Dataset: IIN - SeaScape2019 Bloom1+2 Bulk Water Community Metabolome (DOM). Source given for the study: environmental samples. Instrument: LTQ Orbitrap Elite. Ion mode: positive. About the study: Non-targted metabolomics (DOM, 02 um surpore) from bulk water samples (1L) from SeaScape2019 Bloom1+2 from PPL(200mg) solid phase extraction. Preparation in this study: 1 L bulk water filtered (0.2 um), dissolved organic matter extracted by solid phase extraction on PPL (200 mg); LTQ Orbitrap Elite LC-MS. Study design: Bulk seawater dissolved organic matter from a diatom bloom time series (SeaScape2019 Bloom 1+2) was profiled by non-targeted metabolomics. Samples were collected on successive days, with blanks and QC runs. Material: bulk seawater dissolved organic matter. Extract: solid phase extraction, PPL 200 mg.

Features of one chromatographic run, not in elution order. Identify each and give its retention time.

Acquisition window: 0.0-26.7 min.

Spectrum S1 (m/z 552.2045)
237.0749:999[C12H13O5+] 281.1010:890[C14H17O6+] 429.1169:835 473.1426:720[C24H25O10+ (loss of C2H9NO2)] 385.0908:404 397.1110:304[C18H21O10+ (loss of C8H13NO2)] 193.0481:196[C10H9O4+] 534.3786:125 517.1704:121[C26H29O11+ (loss of H2O + NH3)] 149.0235:116[C8H5O3+] 156.1022:83[C8H14NO2+] 219.0665:74 166.0063:47 349.2846:45
Call: Likely formula C26H30O12 ([M+NH4]+, ion C26H34NO12+). (p = 0.98). Retention time: 11.3 min.
Candidates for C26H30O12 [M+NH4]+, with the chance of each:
  O=C(OCCOCCO)c1ccc(C(=O)OCCOC(=O)c2ccc(C(=O)OCCOCCO)cc2)cc1 (in silico) (0.19)
  not listed (0.81)

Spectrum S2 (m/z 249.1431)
89.0592:999[C4H9O2+ (loss of C6H12N2O3)] 88.0388:320[C3H6NO2+ (loss of C7H15NO3)] 101.0956:214[C6H13O+ (loss of C4H8N2O4)] 145.1220:173[C8H17O2+ (loss of C2H4N2O3)] 107.0698:129[C4H11O3+ (loss of C6H10N2O2)] 203.1060:72 231.0996:70 57.0701:65[C4H9+ (loss of C6H12N2O5)] 221.1386:63 83.0851:59[C6H11+ (loss of C4H10N2O5)] 231.1356:57 73.0643:55[C4H9O+ (loss of C6H12N2O4)] 189.1268:47 175.1111:44
Call: Likely formula C10H20N2O5 ([M+H]+, ion C10H21N2O5+). (p = 0.82). Retention time: 7.5 min.

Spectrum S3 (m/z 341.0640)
341.0650:999[C18H13O7+ (precursor)] 149.0231:412[C8H5O3+ (loss of C10H8O4)] 193.0493:190[C10H9O4+ (loss of C8H4O3)]
Call: The ion is C18H13O7+. (p = 0.96). Retention time: 10.9 min.

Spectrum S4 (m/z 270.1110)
105.0695:999[C8H9+ (loss of C8H7NO3)] 149.0230:604[C8H5O3+ (loss of C8H11N)] 252.1014:505[C16H14NO2+ (loss of H2O)] 122.0961:145[C8H12N+ (loss of C8H4O3)]
Call: Likely formula C16H15NO3 ([M+H]+, ion C16H16NO3+). Likely class: Benzene and substituted derivatives. (p = 1.00). Retention time: 9.4 min.
Candidates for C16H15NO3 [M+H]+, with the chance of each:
  N-Phenethyl-phthalamic acid, O=C(O)c1ccccc1C(=O)NCCc1ccccc1 (0.48)
  not listed (0.52)

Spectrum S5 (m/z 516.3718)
133.0857:999[C6H13O3+] 498.3207:773 75.0437:466[C3H7O2+] 266.1747:392[C15H24NO3+] 191.1274:285[C9H19O4+] 59.0489:242[C3H7O+] 117.0907:235[C6H13O2+] 115.0750:233[C6H11O2+] 57.0332:133[C3H5O+] 173.1168:133[C9H17O3+] 89.0593:87[C4H9O2+] 99.0802:81[C6H11O+] 73.0280:73[C3H5O2+] 103.0749:73[C5H11O2+]
Call: The ion is C24H54NO10+. (p = 0.95). Retention time: 10.5 min.

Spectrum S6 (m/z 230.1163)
148.0390:999[C8H6NO2+ (loss of C6H10)] 83.0852:188[C6H11+ (loss of C8H5NO2)] 230.1177:123[C14H16NO2+ (precursor)]
Call: The ion is C14H16NO2+. (p = 1.00). Retention time: 8.5 min.
Candidates, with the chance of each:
  2-cyclohexylisoindole-1,3-dione, O=C1c2ccccc2C(=O)N1C1CCCCC1 as [M+H]+ (0.46)
  2-(cyclohexylcarbamoyl)benzoic acid, O=C(O)c1ccccc1C(=O)NC1CCCCC1 as [M+H-H2O]+ (0.03)
  not listed (0.51)

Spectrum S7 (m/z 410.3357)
392.3264:999[C23H42N3O2+ (loss of H2O)] 410.3371:976[C23H44N3O3+ (precursor)] 213.1954:70[C12H25N2O+ (loss of C11H19NO2)] 279.2432:55[C17H31N2O+ (loss of C6H13NO2)] 100.1117:50[C6H14N+]
Call: Tentative composition C23H44N3O3+. (p = 0.89). Retention time: 10.1 min.

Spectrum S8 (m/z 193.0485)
193.0493:999[C10H9O4+ (precursor)] 149.0231:294[C8H5O3+ (loss of C2H4O)] 151.0321:44 133.1009:12 175.1116:11 147.1164:10
Call: The ion is C10H9O4+. Possibly formed in the source. (p = 0.98). Retention time: 8.5 min.

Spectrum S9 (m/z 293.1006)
253.0698:999[C12H13O6+ (loss of C3H4)] 293.1006:373[C15H17O6+ (precursor)] 189.0540:216[C11H9O3+ (loss of C4H8O3)] 101.0592:160[C5H9O2+ (loss of C10H8O4)] 149.0228:113[C8H5O3+ (loss of C7H12O3)] 193.0489:111[C10H9O4+ (loss of C5H8O2)] 87.0436:72[C4H7O2+] 133.0279:46[C8H5O2+ (loss of C7H12O4)]
Call: The ion is C15H17O6+. (p = 0.98). Retention time: 8.8 min.

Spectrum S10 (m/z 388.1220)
269.0648:999[C12H13O7+ (loss of C4H9NO3)] 149.0229:220[C8H5O3+] 193.0490:126[C10H9O4+ (loss of C6H13NO6)] 295.0800:68[C14H15O7+ (loss of C2H7NO3)] 103.0388:34
Call: Likely formula C16H18O10 ([M+NH4]+, ion C16H22NO10+). (p = 0.97). Retention time: 7.8 min.

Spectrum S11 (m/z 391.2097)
149.0230:999[C8H5O3+] 391.2121:980[C22H31O6+ (precursor)] 169.0857:449[C9H13O3+] 373.2032:284 355.1920:258 217.1220:182[C14H17O2+ (loss of C8H14O4)] 151.0749:145[C9H11O2+] 337.1797:132[C22H25O3+ (loss of 3 H2O)] 313.1782:122[C20H25O3+ (loss of C2H6O3)] 373.1653:112 309.1830:108[C21H25O2+ (loss of CH6O4)] 121.0644:98[C8H9O+] 203.1066:98[C13H15O2+ (loss of C9H16O4)] 345.2029:97
Call: The ion is C22H31O6+. (p = 1.00). Retention time: 10.2 min.

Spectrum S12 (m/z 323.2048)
131.0699:999[C6H11O3+ (loss of C9H20O4)] 59.0494:374[C3H7O+] 103.0749:169[C5H11O2+] 305.1399:55 117.0906:51[C6H13O2+] 156.1378:44 259.1318:44
Call: Likely formula C15H30O7 ([M+H]+, ion C15H31O7+). Likely class: Organooxygen compounds. (p = 0.94). Retention time: 8.1 min.
Candidates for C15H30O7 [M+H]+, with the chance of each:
  CC(O)COC(C)COC(C)COC(C)COC(C)C(=O)O (in silico) (0.16)
  CC(O)COC(C)COC(C)COC(C)COCCC(=O)O (0.03)
  not listed (0.81)

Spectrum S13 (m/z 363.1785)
345.1687:999[C20H25O5+ (loss of H2O)] 363.1790:846[C20H27O6+ (precursor)] 303.1586:816[C18H23O4+ (loss of C2H4O2)] 317.1743:170[C19H25O4+ (loss of CH2O2)] 299.1643:148[C19H23O3+ (loss of CH2O2 + H2O)] 327.1588:139[C20H23O4+ (loss of 2 H2O)] 285.1476:98[C18H21O3+ (loss of C2H6O3)] 287.1275:93[C17H19O4+ (loss of C3H8O2)] 257.1530:83[C17H21O2+ (loss of C3H6O4)] 345.1327:82 301.1790:65[C19H25O3+ (loss of CH2O3)] 261.1465:63 271.1678:58[C18H23O2+ (loss of C2H4O4)] 243.1363:58[C16H19O2+ (loss of C4H8O4)]
Call: Likely formula C20H26O6 ([M+H]+, ion C20H27O6+). (p = 0.96). Retention time: 10.1 min.

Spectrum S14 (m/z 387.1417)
151.0386:999[C8H7O3+] 231.0646:116[C13H11O4+ (loss of C8H12O3)] 263.0906:100[C14H15O5+ (loss of C7H8O2)] 327.1229:98[C19H19O5+ (loss of C2H4O2)] 203.0696:91[C12H11O3+ (loss of C9H12O4)] 279.1009:91[C18H15O3+ (loss of C3H8O4)] 247.0748:68 355.1171:67[C20H19O6+ (loss of CH4O)] 369.1689:66 295.0954:61[C18H15O4+ (loss of C3H8O3)] 341.1711:58 369.1313:57[C21H21O6+ (loss of H2O)] 299.1280:54 341.1436:53
Call: The ion is C21H23O7+. (p = 0.98). Retention time: 9.3 min.

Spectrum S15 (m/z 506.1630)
279.0857:999[C14H15O6+] 193.0491:870[C10H9O4+] 149.0230:720[C8H5O3+] 385.0914:584[C20H17O8+ (loss of C4H11NO3)] 488.1874:497 341.0640:417[C18H13O7+ (loss of C6H15NO4)] 471.1258:224[C24H23O10+ (loss of H2O + NH3)] 434.1101:206 253.0706:157[C12H13O6+] 403.0997:155[C20H19O9+ (loss of C4H9NO2)] 433.1049:141 184.0742:105[C12H10NO+] 87.0442:99[C4H7O2+] 295.0829:99
Call: The ion is C24H28NO11+. (p = 0.98). Retention time: 10.6 min.

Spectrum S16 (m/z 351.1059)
101.0593:999[C5H9O2+] 235.0960:506[C13H15O4+ (loss of C4H4O4)] 149.0230:208[C8H5O3+] 167.0338:58[C8H7O4+ (loss of C9H12O4)] 69.0696:51[C5H9+]
Call: Tentative composition C17H19O8+. (p = 0.61). Retention time: 10.9 min.

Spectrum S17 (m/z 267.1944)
249.1845:999[C16H25O2+ (loss of H2O)] 267.1951:819[C16H27O3+ (precursor)] 213.1635:804[C16H21+ (loss of 3 H2O)] 231.1740:432[C16H23O+ (loss of 2 H2O)] 175.1115:103 171.1166:69[C13H15+ (loss of C3H12O3)] 189.1635:58[C14H21+ (loss of C2H6O3)] 173.1323:57[C13H17+ (loss of C3H10O3)] 157.1010:57 189.1269:50[C13H17O+ (loss of C3H10O2)] 133.1011:40 203.1789:39 147.1165:38 149.0962:38
Call: Likely formula C16H26O3 ([M+H]+, ion C16H27O3+). (p = 0.94). Retention time: 10.7 min.

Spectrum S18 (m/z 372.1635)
279.0855:999[C14H15O6+ (loss of C3H11NO2)] 323.1115:488[C16H19O7+ (loss of CH7NO)] 193.0490:250[C10H9O4+ (loss of C7H17NO4)] 281.1011:235[C14H17O6+ (loss of C3H9NO2)] 340.1378:79[C16H22NO7+ (loss of CH4O)] 253.0698:73[C12H13O6+ (loss of C5H13NO2)] 255.0857:55[C12H15O6+ (loss of C5H11NO2)] 73.0280:41[C3H5O2+] 237.0749:37
Call: Likely formula C17H22O8 ([M+NH4]+, ion C17H26NO8+). (p = 0.76). Retention time: 10.8 min.

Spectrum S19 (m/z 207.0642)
149.0231:999[C8H5O3+ (loss of C3H6O)] 207.0661:440[C11H11O4+ (precursor)] 189.1272:61 147.1166:53
Call: The ion is C11H11O4+. Likely class: Benzene and substituted derivatives. (p = 0.99). Retention time: 10.4 min.
Candidates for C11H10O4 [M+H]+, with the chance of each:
  2-prop-2-enoxycarbonylbenzoic acid, C=CCOC(=O)c1ccccc1C(=O)O (0.15)
  not listed (0.85)

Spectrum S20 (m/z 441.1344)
441.1353:999[C18H26NaO11+ (precursor)] 227.0520:483[C8H12NaO6+] 325.1249:295[C14H22NaO7+ (loss of C4H4O4)] 409.2332:84 408.2299:54 422.2891:39 129.0518:33[C4H10NaO3+] 404.2799:26 423.2929:21 424.2481:16 423.1438:15 353.0833:15
Call: Likely formula C18H26O11 ([M+Na]+, ion C18H26NaO11+). Likely class: Carboxylic acids and derivatives. (p = 0.96). Retention time: 8.6 min.

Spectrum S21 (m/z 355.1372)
269.0654:999[C12H13O7+ (loss of C5H10O)] 253.1068:856[C13H17O5+ (loss of C4H6O3)] 149.0232:667[C8H5O3+] 193.0493:348[C10H9O4+ (loss of C7H14O4)] 103.0387:173[C4H7O3+] 167.0336:144[C8H7O4+ (loss of C9H16O4)] 279.1221:68[C15H19O5+ (loss of C2H4O3)] 337.1275:64[C17H21O7+ (loss of H2O)] 217.0856:40[C13H13O3+ (loss of C4H10O5)]
Call: Likely formula C17H22O8 ([M+H]+, ion C17H23O8+). Likely class: Benzene and substituted derivatives. (p = 0.89). Retention time: 10.4 min.

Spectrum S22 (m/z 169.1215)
95.0851:999[C7H11+ (loss of C3H6O2)] 169.1208:616[C10H17O2+ (precursor)] 123.1163:420[C9H15+ (loss of CH2O2)] 151.1114:248[C10H15O+ (loss of H2O)] 141.0697:151 109.0645:111[C7H9O+ (loss of C3H8O)] 93.0693:109[C7H9+ (loss of C3H8O2)] 123.0802:101[C8H11O+ (loss of C2H6O)] 151.0750:98 109.1007:82[C8H13+ (loss of C2H4O2)] 154.0773:80 81.0694:79[C6H9+ (loss of C4H8O2)] 141.1272:72[C9H17O+ (loss of CO)] 133.1010:48[C10H13+ (loss of 2 H2O)]
Call: The ion is C10H17O2+. (p = 1.00). Retention time: 10.8 min.

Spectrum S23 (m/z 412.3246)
117.0907:999[C6H13O2+] 59.0488:538[C3H7O+] 175.1326:305[C9H19O3+] 349.1647:148 377.1579:146 394.2990:99 331.1530:98 359.1475:87 233.1739:74 395.1677:69 131.0704:60[C6H11O3+] 135.1016:58[C6H15O3+] 394.1671:55 99.0801:55[C6H11O+]
Call: Likely formula C20H42O7 ([M+NH4]+, ion C20H46NO7+). Likely class: Organooxygen compounds. (p = 0.93). Retention time: 9.5 min.
Candidates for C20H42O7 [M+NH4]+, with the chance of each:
  CCOC(C)COC(C)COC(C)COC(C)COC(C)COC(C)CO (0.34)
  CCOCC(C)OCC(C)OCC(C)OCC(C)OCC(C)OCC(C)O (0.19)
  not listed (0.47)

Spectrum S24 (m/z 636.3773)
89.0592:999[C4H9O2+] 73.0280:971[C3H5O2+] 133.0855:917[C6H13O3+] 117.0542:745[C5H9O3+] 177.1117:196[C8H17O4+] 87.0436:147[C4H7O2+] 161.0804:122[C7H13O4+] 205.1065:109[C9H17O5+] 107.0698:91[C4H11O3+] 103.0384:77[C4H7O3+] 131.0697:64[C6H11O3+] 59.0488:62[C3H7O+] 103.0749:52[C5H11O2+] 117.0904:37
Call: Likely formula C27H54O15 ([M+NH4]+, ion C27H58NO15+). (p = 0.97). Retention time: 7.8 min.
Candidates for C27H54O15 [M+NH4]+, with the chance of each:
  O=C(O)CCOCCOCCOCCOCCOCCOCCOCCOCCOCCOCCOCCOCCO (0.16)
  O=COCCOCCOCCOCCOCCOCCOCCOCCOCCOCCOCCOCCOCCO (in silico) (0.11)
  COC(=O)COCCOCCOCCOCCOCCOCCOCCOCCOCCOCCOCCOCCO (0.07)
  not listed (0.66)

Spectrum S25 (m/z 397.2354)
397.2374:999[C25H33O4+ (precursor)] 171.1166:115[C13H15+] 151.0751:113[C9H11O2+] 379.2268:107[C25H31O3+ (loss of H2O)] 217.1219:92[C14H17O2+ (loss of C11H16O2)] 165.0909:83[C10H13O2+] 199.1116:81[C14H15O+ (loss of C11H18O3)] 323.1641:70[C21H23O3+ (loss of C4H10O)] 341.1740:68[C21H25O4+ (loss of C4H8)] 177.0909:65[C11H13O2+] 221.1528:63[C14H21O2+ (loss of C11H12O2)] 207.1374:61[C13H19O2+ (loss of C12H14O2)] 189.1272:57[C13H17O+] 159.0803:55[C11H11O+]
Call: The ion is C25H33O4+. (p = 1.00). Retention time: 10.4 min.

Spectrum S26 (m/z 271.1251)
271.1266:999[C10H20N2NaO5+ (precursor)] 185.1144:356[C8H18NaO3+ (loss of C2H2N2O2)] 254.0993:155[C10H17NNaO5+ (loss of NH3)] 228.1200:128[C9H19NNaO4+ (loss of HNCO)] 157.0492:23[C7H9O4+ (loss of C3H11N2NaO)] 83.0211:22 225.1270:18 109.0004:15[C2H2N2NaO2+ (loss of C8H18O3)] 89.0593:15[C4H9O2+ (loss of C6H11N2NaO3)] 145.1216:14[C8H17O2+ (loss of C2H3N2NaO3)] 127.0111:12
Call: Likely formula C10H20N2O5 ([M+Na]+, ion C10H20N2NaO5+). (p = 0.98). Retention time: 7.5 min.
Candidates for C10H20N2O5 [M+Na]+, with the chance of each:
  CCCCOCCOCCOC(=O)NC(N)=O (in silico) (0.19)
  not listed (0.81)

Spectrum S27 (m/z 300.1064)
193.0490:999[C10H9O4+ (loss of C3H9NO3)] 117.0542:523[C5H9O3+ (loss of C8H9NO4)] 283.0804:367[C13H15O7+ (loss of NH3)] 196.1326:246 149.0229:231[C8H5O3+ (loss of C5H13NO4)] 163.0384:192[C9H7O3+ (loss of C4H11NO4)] 282.2061:49 207.0652:39 282.1129:37
Call: The ion is C13H18NO7+. Likely class: Benzene and substituted derivatives. (p = 1.00). Retention time: 8.5 min.

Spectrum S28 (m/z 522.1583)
385.0911:999[C20H17O8+ (loss of C4H11NO4)] 193.0492:987[C10H9O4+] 295.0807:798[C14H15O7+] 149.0230:685[C8H5O3+] 341.0648:370[C18H13O7+ (loss of C6H15NO5)] 403.1015:244[C20H19O9+ (loss of C4H9NO3)] 429.1169:164[C22H21O9+ (loss of C2H7NO3)] 269.0657:68[C12H13O7+] 255.0836:30
Call: Likely formula C24H24O12 ([M+NH4]+, ion C24H28NO12+). (p = 0.99). Retention time: 11.4 min.

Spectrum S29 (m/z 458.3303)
133.0855:999[C6H13O3+] 75.0436:359[C3H7O2+] 117.0904:213[C6H13O2+] 191.1272:192[C9H19O4+] 115.0749:170[C6H11O2+] 59.0488:158[C3H7O+] 89.0592:112[C4H9O2+] 57.0337:105[C3H5O+] 173.1166:85[C9H17O3+] 91.0385:66[C3H7O3+] 175.1323:55[C9H19O3+] 99.0801:51[C6H11O+] 249.1694:49[C12H25O5+] 440.2540:43
Call: Likely formula C21H44O9 ([M+NH4]+, ion C21H48NO9+). (p = 0.91). Retention time: 9.2 min.
Candidates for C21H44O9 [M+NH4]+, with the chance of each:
  CC(O)COC(C)COCC(COCC(C)OCC(C)O)OCC(C)OCC(C)O (0.18)
  CC(CO)OCC(C)OCC(C)OCC(C)OCC(C)OCC(C)OCC(O)CO (0.11)
  not listed (0.71)

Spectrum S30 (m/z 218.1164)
148.0390:999[C8H6NO2+ (loss of C5H10)] 218.1171:621[C13H16NO2+ (precursor)] 71.0852:101[C5H11+ (loss of C8H5NO2)] 130.0284:34
Call: The ion is C13H16NO2+. (p = 1.00). Retention time: 8.5 min.
Candidates, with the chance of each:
  2-pentylisoindole-1,3-dione, CCCCCN1C(=O)c2ccccc2C1=O as [M+H]+ (0.17)
  2-(2,2-dimethylpropyl)isoindole-1,3-dione, CC(C)(C)CN1C(=O)c2ccccc2C1=O as [M+H]+ (0.05)
  2-[(2S)-2-methylbutyl]isoindole-1,3-dione, CCC(C)CN1C(=O)c2ccccc2C1=O as [M+H]+ (0.05)
  2-(3-methylbutyl)isoindole-1,3-dione, CC(C)CCN1C(=O)c2ccccc2C1=O as [M+H]+ (0.05)
  2-(3-methylbutylcarbamoyl)benzoic acid, CC(C)CCNC(=O)c1ccccc1C(=O)O as [M+H-H2O]+ (0.03)
  not listed (0.65)

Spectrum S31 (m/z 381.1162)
207.0647:999[C11H11O4+ (loss of C7H10O5)] 149.0231:475[C8H5O3+] 193.0492:245[C10H9O4+ (loss of C8H12O5)] 363.1836:152 135.0806:148[C9H11O+] 317.1756:125 157.0493:109[C7H9O4+] 153.0665:106 299.1628:103 327.1593:100 345.1712:93 243.1371:84 133.1008:82[C10H13+] 253.1251:81
Call: The ion is C18H21O9+. (p = 0.90). Retention time: 10.6 min.
